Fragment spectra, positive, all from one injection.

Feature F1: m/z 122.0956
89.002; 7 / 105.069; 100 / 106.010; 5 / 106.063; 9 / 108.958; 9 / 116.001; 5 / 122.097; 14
Ion formula C8H12N+; adduct and structure open. Confidence 0.95. Observed at 253 s.

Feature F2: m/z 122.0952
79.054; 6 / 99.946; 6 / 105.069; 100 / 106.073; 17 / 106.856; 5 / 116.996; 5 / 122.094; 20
Assigned ions: 105.069 C8H9+, 79.054 C6H7+. Ion formula C8H12N+; adduct and structure open. Likely class: Benzene and substituted derivatives. Confidence 1.00. Observed at 234 s.

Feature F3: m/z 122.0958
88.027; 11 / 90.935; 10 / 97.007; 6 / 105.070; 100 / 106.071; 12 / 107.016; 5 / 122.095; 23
Ion formula C8H12N+; adduct and structure open. Likely class: Benzene and substituted derivatives. Confidence 1.00. Observed at 136 s.

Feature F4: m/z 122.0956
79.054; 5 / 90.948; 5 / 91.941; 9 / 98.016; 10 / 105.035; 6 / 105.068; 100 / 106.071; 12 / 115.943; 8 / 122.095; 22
Fragments: 105.068 C8H9+, 79.054 C6H7+. Ion formula C8H12N+; adduct and structure open. Confidence 1.00. Observed at 201 s.

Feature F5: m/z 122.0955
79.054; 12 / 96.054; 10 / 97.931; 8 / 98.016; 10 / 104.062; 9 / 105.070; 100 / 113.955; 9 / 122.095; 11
Ion formula C8H12N+; adduct and structure open. Likely class: Benzene and substituted derivatives. Confidence 1.00. Observed at 658 s.

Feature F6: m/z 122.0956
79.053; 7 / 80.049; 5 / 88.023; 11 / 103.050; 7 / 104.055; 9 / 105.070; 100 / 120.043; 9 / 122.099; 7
Ion formula C8H12N+; adduct and structure open. Confidence 0.92. Observed at 134 s.

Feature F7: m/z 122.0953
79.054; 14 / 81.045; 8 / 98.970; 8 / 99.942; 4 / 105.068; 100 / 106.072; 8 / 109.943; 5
Ion formula C8H12N+; adduct and structure open. Likely class: Benzene and substituted derivatives. Confidence 1.00. Observed at 165 s.

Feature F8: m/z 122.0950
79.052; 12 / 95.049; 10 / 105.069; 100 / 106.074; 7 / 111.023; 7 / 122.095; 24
Fragment formulas: 105.069 C8H9+, 79.052 C6H7+. Ion formula C8H12N+; adduct and structure open. Likely class: Benzene and substituted derivatives. Confidence 1.00. Observed at 167 s.

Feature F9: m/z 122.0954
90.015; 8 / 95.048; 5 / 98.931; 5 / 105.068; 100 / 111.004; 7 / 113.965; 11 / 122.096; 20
Ion formula C8H12N+; adduct and structure open. Confidence 0.92. Observed at 231 s.

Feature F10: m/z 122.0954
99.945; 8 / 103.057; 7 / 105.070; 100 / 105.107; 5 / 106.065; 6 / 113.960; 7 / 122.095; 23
Peaks explained: 106.065 C7H8N+, 105.070 C8H9+. Ion formula C8H12N+; adduct and structure open. Likely class: Benzene and substituted derivatives. Confidence 1.00. Observed at 229 s.

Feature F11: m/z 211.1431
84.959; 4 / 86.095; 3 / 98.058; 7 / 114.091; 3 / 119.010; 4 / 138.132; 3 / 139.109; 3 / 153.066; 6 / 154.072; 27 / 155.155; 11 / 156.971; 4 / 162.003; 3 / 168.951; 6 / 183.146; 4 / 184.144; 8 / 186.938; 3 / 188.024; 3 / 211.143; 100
Cyclo(proline-leucine), CC(C)CC1NC(=O)C2CCCN2C1=O or a close isomer (C11H18N2O2, [M+H]+). Likely class: Carboxylic acids and derivatives. Confidence 0.95. Observed at 72 s.
Ranked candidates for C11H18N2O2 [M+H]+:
- Cyclo(proline-leucine), CC(C)CC1NC(=O)C2CCCN2C1=O (0.44)
- other (0.56)

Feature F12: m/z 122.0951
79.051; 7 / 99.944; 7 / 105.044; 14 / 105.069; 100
Ion formula C8H12N+; adduct and structure open. Likely class: Benzene and substituted derivatives. Confidence 1.00. Observed at 212 s.

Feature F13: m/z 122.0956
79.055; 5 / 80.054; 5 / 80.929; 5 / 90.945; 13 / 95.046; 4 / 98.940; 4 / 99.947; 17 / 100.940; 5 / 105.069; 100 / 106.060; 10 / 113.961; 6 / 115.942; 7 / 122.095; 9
Ion formula C8H12N+; adduct and structure open. Likely class: Benzene and substituted derivatives. Confidence 0.98. Observed at 687 s.

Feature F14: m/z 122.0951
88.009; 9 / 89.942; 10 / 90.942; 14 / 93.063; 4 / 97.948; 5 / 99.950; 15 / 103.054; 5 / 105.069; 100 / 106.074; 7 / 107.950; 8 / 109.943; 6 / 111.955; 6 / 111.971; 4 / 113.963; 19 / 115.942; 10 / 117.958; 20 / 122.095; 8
Ion formula C8H12N+; adduct and structure open. Likely class: Benzene and substituted derivatives. Confidence 0.98. Observed at 625 s.

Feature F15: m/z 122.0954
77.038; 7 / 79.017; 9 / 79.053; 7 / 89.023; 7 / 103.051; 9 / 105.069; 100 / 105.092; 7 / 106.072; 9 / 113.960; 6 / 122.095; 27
Fragments: 105.069 C8H9+, 79.053 C6H7+, 77.038 C6H5+. Ion formula C8H12N+; adduct and structure open. Likely class: Benzene and substituted derivatives. Confidence 1.00. Observed at 103 s.

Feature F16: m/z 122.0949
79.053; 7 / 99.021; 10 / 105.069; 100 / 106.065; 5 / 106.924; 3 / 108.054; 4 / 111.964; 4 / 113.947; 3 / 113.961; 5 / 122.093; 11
Ion formula C8H12N+; adduct and structure open. Confidence 1.00. Observed at 221 s.

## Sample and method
Organism or sample type: Escherichia coli
Instrument: maXis 4G
Sample: extract: solid-phase extraction, methanol eluate; material: culture supernatant; medium: tryptic soy broth
Project: AMG Bloom Attack
Repository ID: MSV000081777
